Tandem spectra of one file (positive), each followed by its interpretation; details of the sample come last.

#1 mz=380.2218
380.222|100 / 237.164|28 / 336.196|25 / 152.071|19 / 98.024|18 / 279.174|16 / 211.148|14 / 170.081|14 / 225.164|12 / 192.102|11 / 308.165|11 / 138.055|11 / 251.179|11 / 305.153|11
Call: The ion is C24H30NO3+. RT 5.6 min.
Assigned peaks: 98.024: C4H4NO2+ | 138.055: C7H8NO2+ | 152.071: C8H10NO2+ | 170.081: C8H12NO3+ | 192.102: C11H14NO2+ | 211.148: C16H19+ | 225.164: C17H21+ | 237.164: C18H21+ | 251.179: C19H23+ | 279.174: C20H23O+ | 305.153: C21H21O2+ (loss of C3H9NO) | 308.165: C20H22NO2+ (loss of C4H8O) | 336.196: C22H26NO2+ (loss of C2H4O) | 380.222: C24H30NO3+ (precursor)

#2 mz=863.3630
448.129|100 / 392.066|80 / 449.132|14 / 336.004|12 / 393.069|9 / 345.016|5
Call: No annotation. RT 5.6 min.

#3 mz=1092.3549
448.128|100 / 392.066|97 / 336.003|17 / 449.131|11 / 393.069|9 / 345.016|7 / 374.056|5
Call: No confident match or formula. RT 5.6 min.

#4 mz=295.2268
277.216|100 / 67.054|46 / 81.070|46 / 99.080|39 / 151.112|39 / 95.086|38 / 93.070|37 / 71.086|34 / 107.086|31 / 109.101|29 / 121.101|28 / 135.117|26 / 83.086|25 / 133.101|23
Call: The ion is C18H31O3+. RT 5.6 min.
Assigned peaks: 67.054: C5H7+ | 71.086: C5H11+ | 81.070: C6H9+ | 83.086: C6H11+ | 93.070: C7H9+ | 95.086: C7H11+ | 99.080: C6H11O+ | 107.086: C8H11+ | 109.101: C8H13+ | 121.101: C9H13+ | 133.101: C10H13+ | 135.117: C10H15+ | 151.112: C10H15O+ | 277.216: C18H29O2+ (loss of H2O)

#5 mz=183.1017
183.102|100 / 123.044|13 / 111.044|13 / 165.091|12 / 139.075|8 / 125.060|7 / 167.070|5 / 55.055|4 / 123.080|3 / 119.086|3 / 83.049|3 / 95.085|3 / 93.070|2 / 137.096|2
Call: Ion C10H15O3+, likely [M+H]+ of C10H14O3; structure open. RT 5.6 min.
Assigned peaks: 55.055: C4H7+ | 83.049: C5H7O+ | 93.070: C7H9+ (loss of C3H6O3) | 95.085: C7H11+ (loss of C3H4O3) | 111.044: C6H7O2+ (loss of C4H8O) | 119.086: C9H11+ (loss of CH2O2 + H2O) | 123.044: C7H7O2+ (loss of C3H8O) | 123.080: C8H11O+ (loss of C2H4O2) | 125.060: C7H9O2+ (loss of C3H6O) | 137.096: C9H13O+ (loss of CH2O2) | 139.075: C8H11O2+ (loss of C2H4O) | 165.091: C10H13O2+ (loss of H2O) | 167.070: C9H11O3+ (loss of CH4) | 183.102: C10H15O3+ (precursor)

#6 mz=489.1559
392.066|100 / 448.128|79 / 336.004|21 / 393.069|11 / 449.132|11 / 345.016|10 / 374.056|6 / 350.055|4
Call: Unassigned. RT 5.6 min.

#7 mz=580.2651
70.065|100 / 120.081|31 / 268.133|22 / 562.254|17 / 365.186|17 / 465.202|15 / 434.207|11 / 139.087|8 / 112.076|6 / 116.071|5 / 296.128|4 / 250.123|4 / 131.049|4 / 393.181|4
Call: Ion C31H38N3O8+, likely [M+H]+ of C31H37N3O8; structure open. RT 5.7 min.
Assigned peaks: 70.065: C4H8N+ | 112.076: C6H10NO+ | 116.071: C5H10NO2+ | 120.081: C8H10N+ | 131.049: C9H7O+ | 139.087: C7H11N2O+ | 250.123: C17H16NO+ | 268.133: C17H18NO2+ | 296.128: C18H18NO3+ | 365.186: C22H25N2O3+ | 393.181: C23H25N2O4+ | 434.207: C25H28N3O4+ | 465.202: C26H29N2O6+ | 562.254: C31H36N3O7+ (loss of H2O)
Chance of each structure for C31H37N3O8 [M+H]+: CC(C)C1OC(=O)C(Cc2ccccc2)NC(=O)C(Cc2ccccc2)OC(=O)C2CCCN2C(=O)C(CO)NC1=O (in silico) 0.10 | something else 0.90

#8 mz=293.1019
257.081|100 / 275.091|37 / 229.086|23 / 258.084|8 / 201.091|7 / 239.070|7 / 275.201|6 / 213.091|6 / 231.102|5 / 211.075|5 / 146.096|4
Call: [M+H]+ of C15H16O6. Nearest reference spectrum Altenuene, COc1cc(O)c2c(c1)C1=CC(O)C(O)CC1(C)OC2=O; the fit is partial, so an isomer is as likely. RT 5.7 min.
Assigned peaks: 201.091: C13H13O2+ (loss of C2H4O4) | 211.075: C14H11O2+ (loss of CH6O4) | 213.091: C14H13O2+ (loss of CH4O4) | 229.086: C14H13O3+ (loss of CH2O2 + H2O) | 231.102: C14H15O3+ (loss of CH2O3) | 239.070: C15H11O3+ (loss of 3 H2O) | 257.081: C15H13O4+ (loss of 2 H2O) | 275.091: C15H15O5+ (loss of H2O)

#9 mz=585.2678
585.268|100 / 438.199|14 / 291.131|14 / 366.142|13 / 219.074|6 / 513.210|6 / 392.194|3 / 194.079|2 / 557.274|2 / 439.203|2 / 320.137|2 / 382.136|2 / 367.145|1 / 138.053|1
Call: Ion C31H38N4NaO6+, likely [M+Na]+ of C31H38N4O6; structure open. RT 5.7 min.
Assigned peaks: 138.053: C5H9NNaO2+ | 194.079: C8H13NNaO3+ | 219.074: C9H12N2NaO3+ | 291.131: C13H20N2NaO4+ | 320.137: C17H19N3NaO2+ | 366.142: C18H21N3NaO4+ | 382.136: C18H21N3NaO5+ | 392.194: C21H27N3NaO3+ | 438.199: C22H29N3NaO5+ | 513.210: C27H30N4NaO5+ (loss of C4H8O) | 557.274: C30H38N4NaO5+ (loss of CO) | 585.268: C31H38N4NaO6+ (precursor)

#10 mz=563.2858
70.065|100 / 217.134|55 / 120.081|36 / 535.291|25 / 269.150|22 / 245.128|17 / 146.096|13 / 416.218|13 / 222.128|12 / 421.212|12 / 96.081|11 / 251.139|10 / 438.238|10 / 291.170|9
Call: Ion C31H39N4O6+, likely [M+H]+ of C31H38N4O6; structure open. RT 5.7 min.
Assigned peaks: 70.065: C4H8N+ | 96.081: C6H10N+ | 120.081: C8H10N+ | 146.096: C10H12N+ | 217.134: C13H17N2O+ | 222.128: C16H16N+ | 245.128: C14H17N2O2+ | 251.139: C13H19N2O3+ | 269.150: C13H21N2O4+ | 291.170: C16H23N2O3+ | 416.218: C22H30N3O5+ | 421.212: C25H29N2O4+ | 438.238: C25H32N3O4+ | 535.291: C30H39N4O5+ (loss of CO)
Chance of each structure for C31H38N4O6 [M+H]+: CC1NC(=O)C(C(C)C)OC(=O)C(Cc2ccccc2)NC(=O)C(Cc2ccccc2)NC(=O)C2CCCN2C1=O (in silico) 0.21 | COC(=O)CCCCC1NC(=O)C2CCCN2C(=O)C(Cc2ccccc2)NC(=O)C(Cc2ccccc2)NC1=O 0.03 | something else 0.76

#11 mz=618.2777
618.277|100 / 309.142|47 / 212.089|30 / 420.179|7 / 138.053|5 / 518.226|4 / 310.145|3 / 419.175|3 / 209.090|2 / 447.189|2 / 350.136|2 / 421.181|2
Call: Not annotated. RT 5.8 min.

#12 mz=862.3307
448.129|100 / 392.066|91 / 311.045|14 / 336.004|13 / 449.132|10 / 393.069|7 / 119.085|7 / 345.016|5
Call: Unknown. RT 5.8 min.

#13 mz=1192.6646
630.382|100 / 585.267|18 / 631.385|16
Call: Unassigned. RT 5.8 min.

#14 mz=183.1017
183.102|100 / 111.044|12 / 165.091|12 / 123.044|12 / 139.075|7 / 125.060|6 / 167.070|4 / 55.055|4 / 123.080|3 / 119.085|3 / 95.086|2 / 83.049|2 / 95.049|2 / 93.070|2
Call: Ion C10H15O3+, likely [M+H]+ of C10H14O3; structure open. RT 5.8 min.
Assigned peaks: 55.055: C4H7+ | 83.049: C5H7O+ | 93.070: C7H9+ (loss of C3H6O3) | 95.049: C6H7O+ (loss of C4H8O2) | 95.086: C7H11+ (loss of C3H4O3) | 111.044: C6H7O2+ (loss of C4H8O) | 119.085: C9H11+ (loss of CH2O2 + H2O) | 123.044: C7H7O2+ (loss of C3H8O) | 123.080: C8H11O+ (loss of C2H4O2) | 125.060: C7H9O2+ (loss of C3H6O) | 139.075: C8H11O2+ (loss of C2H4O) | 165.091: C10H13O2+ (loss of H2O) | 167.070: C9H11O3+ (loss of CH4) | 183.102: C10H15O3+ (precursor)

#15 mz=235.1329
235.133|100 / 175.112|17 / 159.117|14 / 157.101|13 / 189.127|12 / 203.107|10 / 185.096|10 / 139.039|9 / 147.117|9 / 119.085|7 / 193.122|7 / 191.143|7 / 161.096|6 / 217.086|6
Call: The ion is C14H19O3+. RT 5.8 min.
Assigned peaks: 119.085: C9H11+ | 139.039: C7H7O3+ (loss of C7H12) | 147.117: C11H15+ (loss of C3H4O3) | 157.101: C12H13+ (loss of C2H6O3) | 159.117: C12H15+ (loss of C2H4O3) | 161.096: C11H13O+ (loss of C3H6O2) | 175.112: C12H15O+ (loss of C2H4O2) | 185.096: C13H13O+ (loss of CH6O2) | 189.127: C13H17O+ (loss of CH2O2) | 191.143: C13H19O+ (loss of CO2) | 193.122: C12H17O2+ (loss of C2H2O) | 203.107: C13H15O2+ (loss of CH4O) | 235.133: C14H19O3+ (precursor)

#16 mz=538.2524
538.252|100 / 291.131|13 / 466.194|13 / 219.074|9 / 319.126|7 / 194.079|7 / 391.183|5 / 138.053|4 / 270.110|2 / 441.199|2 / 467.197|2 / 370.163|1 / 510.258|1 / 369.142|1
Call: Ion C27H37N3NaO7+, likely [M+Na]+ of C27H37N3O7; structure open. RT 5.8 min.
Assigned peaks: 138.053: C5H9NNaO2+ | 194.079: C8H13NNaO3+ | 219.074: C9H12N2NaO3+ | 270.110: C14H17NNaO3+ | 291.131: C13H20N2NaO4+ | 319.126: C14H20N2NaO5+ | 369.142: C18H22N2NaO5+ | 370.163: C19H25NNaO5+ | 391.183: C18H28N2NaO6+ | 441.199: C22H30N2NaO6+ (loss of C5H7NO) | 466.194: C23H29N3NaO6+ (loss of C4H8O) | 510.258: C26H37N3NaO6+ (loss of CO) | 538.252: C27H37N3NaO7+ (precursor)
Chance of each structure for C27H37N3O7 [M+Na]+: CC1NC(=O)C(C(C)C)OC(=O)C(Cc2ccccc2)NC(=O)C(C(C)C)OC(=O)C2CCCN2C1=O (in silico) 0.15 | something else 0.85

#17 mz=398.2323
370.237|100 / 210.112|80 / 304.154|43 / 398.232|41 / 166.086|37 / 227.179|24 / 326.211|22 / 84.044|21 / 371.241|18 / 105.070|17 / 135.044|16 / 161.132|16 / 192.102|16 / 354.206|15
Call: Ion C24H32NO4+, likely [M+H]+ of C24H31NO4; structure open. RT 5.8 min.
Assigned peaks: 84.044: C4H6NO+ | 105.070: C8H9+ | 135.044: C8H7O2+ | 161.132: C12H17+ | 166.086: C9H12NO2+ | 192.102: C11H14NO2+ | 210.112: C11H16NO3+ | 227.179: C17H23+ | 304.154: C17H22NO4+ (loss of C7H10) | 326.211: C21H28NO2+ (loss of C3H4O2) | 354.206: C22H28NO3+ (loss of C2H4O) | 370.237: C23H32NO3+ (loss of CO) | 398.232: C24H32NO4+ (precursor)
Chance of each structure for C24H31NO4 [M+H]+: Altercrasin E, CC=CC1C=C2C=CC3CC(C)CCC3C2(C)C(=O)C12C(=O)NC(C(C)O)C2=O 0.10 | CC=CC=CC1C=CC2CC(C)C=CC2C1(C)C(O)=C1C(=O)NC(C(C)O)C1=O (in silico) 0.10 | something else 0.80

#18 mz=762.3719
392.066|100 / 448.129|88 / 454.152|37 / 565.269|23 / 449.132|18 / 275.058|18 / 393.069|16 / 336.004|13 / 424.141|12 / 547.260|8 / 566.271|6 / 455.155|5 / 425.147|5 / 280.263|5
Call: No annotation. RT 5.8 min.

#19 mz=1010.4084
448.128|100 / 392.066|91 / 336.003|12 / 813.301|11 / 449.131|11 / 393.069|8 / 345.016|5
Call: Not annotated. RT 5.8 min.

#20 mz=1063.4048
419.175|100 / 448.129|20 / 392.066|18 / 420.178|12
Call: Not annotated. RT 5.8 min.

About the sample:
Sample origin: Alternaria
Mass spectrometer: Q Exactive
This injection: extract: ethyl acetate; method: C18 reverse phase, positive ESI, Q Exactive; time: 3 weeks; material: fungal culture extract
Project: Chemical and Genetic Fungal Diversity
Tags: LCMS, ALTERNARIA
